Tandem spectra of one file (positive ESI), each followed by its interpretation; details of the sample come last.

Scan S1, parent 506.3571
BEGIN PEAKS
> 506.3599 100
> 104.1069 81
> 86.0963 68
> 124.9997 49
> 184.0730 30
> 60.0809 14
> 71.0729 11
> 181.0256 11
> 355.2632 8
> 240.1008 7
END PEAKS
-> Ion C26H53NO6P+, likely [M+H]+ of C26H52NO6P; structure open. Confidence 0.92. Retention time: 484 s.
Peak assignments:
- 60.0809 C3H10N+
- 86.0963 C5H12N+
- 104.1069 C5H14NO+
- 124.9997 C2H6O4P+
- 181.0256 C5H10O5P+
- 184.0730 C5H15NO4P+
- 355.2632 C24H35O2+
- 506.3599 precursor

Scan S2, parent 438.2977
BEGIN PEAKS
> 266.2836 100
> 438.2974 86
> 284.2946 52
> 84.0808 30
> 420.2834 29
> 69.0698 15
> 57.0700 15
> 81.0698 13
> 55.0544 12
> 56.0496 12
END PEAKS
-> C21H44NO6P, [M+H]+: LPE O-16:1 or an isomer (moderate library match). Retention time: 485 s.
Peak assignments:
- 81.0698 C6H9+
- 84.0808 C5H10N+
- 266.2836 C18H36N+
- 284.2946 C18H38NO+
- 438.2974 precursor

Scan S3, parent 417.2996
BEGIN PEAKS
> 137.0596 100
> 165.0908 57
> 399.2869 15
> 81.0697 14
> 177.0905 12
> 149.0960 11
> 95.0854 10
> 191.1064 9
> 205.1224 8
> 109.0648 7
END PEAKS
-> Tentative composition C26H41O4+. Confidence 0.76. Retention time: 484 s.
Peak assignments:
- 81.0697 C6H9+
- 95.0854 C7H11+
- 109.0648 C7H9O+
- 137.0596 C8H9O2+
- 149.0960 C10H13O+
- 165.0908 C10H13O2+
- 177.0905 C11H13O2+
- 191.1064 C12H15O2+
- 205.1224 C13H17O2+

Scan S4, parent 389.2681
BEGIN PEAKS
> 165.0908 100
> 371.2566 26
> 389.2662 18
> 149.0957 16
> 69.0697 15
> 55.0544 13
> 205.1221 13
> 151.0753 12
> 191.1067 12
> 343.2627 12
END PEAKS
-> Composition C24H37O4+; not identified further. Confidence 1.00. Retention time: 485 s.
Peak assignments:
- 55.0544 C4H7+
- 69.0697 C5H9+
- 149.0957 C10H13O+
- 151.0753 C9H11O2+
- 165.0908 C10H13O2+
- 191.1067 C12H15O2+
- 205.1221 C13H17O2+
- 343.2627 C23H35O2+
- 371.2566 C24H35O3+
- 389.2662 precursor

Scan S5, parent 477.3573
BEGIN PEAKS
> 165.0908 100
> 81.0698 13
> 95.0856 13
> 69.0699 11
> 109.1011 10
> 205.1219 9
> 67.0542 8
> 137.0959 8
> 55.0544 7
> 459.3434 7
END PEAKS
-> Composition C29H49O5+; not identified further. Confidence 1.00. Retention time: 483 s.
Peak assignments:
- 55.0544 C4H7+
- 67.0542 C5H7+
- 69.0699 C5H9+
- 81.0698 C6H9+
- 95.0856 C7H11+
- 109.1011 C8H13+
- 137.0959 C9H13O+
- 165.0908 C10H13O2+
- 205.1219 C13H17O2+

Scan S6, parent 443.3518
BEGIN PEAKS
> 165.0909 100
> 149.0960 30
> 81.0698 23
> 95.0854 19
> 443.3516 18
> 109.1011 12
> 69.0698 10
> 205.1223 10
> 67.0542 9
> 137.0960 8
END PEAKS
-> Composition C29H47O3+; not identified further. Likely class: Prenol lipids. Confidence 1.00. Retention time: 483 s.
Peak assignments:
- 67.0542 C5H7+
- 69.0698 C5H9+
- 81.0698 C6H9+
- 95.0854 C7H11+
- 109.1011 C8H13+
- 137.0960 C9H13O+
- 149.0960 C10H13O+
- 165.0909 C10H13O2+
- 205.1223 C13H17O2+
- 443.3516 precursor

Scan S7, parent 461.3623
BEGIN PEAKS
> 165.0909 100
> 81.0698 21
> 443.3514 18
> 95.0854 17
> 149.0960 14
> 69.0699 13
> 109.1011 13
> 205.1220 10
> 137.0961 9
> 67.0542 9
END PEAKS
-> Composition C29H49O4+; not identified further. Likely class: Prenol lipids. Confidence 1.00. Retention time: 484 s.
Peak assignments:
- 67.0542 C5H7+
- 69.0699 C5H9+
- 81.0698 C6H9+
- 95.0854 C7H11+
- 109.1011 C8H13+
- 137.0961 C9H13O+
- 149.0960 C10H13O+
- 165.0909 C10H13O2+
- 205.1220 C13H17O2+
- 443.3514 C29H47O3+

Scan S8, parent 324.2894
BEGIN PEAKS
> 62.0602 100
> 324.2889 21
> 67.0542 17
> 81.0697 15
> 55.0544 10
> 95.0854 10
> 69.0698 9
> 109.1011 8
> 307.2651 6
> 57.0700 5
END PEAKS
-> Lipid NAE 18:2 (C20H37NO2, [M+H]+); chains and positions are not fixed. Confidence 0.98. Retention time: 483 s.
Peak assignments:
- 55.0544 C4H7+
- 57.0700 C4H9+
- 62.0602 C2H8NO+
- 67.0542 C5H7+
- 69.0698 C5H9+
- 81.0697 C6H9+
- 95.0854 C7H11+
- 109.1011 C8H13+
- 324.2889 precursor

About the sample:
Organism: Mus musculus
Instrument: Q Exactive
Data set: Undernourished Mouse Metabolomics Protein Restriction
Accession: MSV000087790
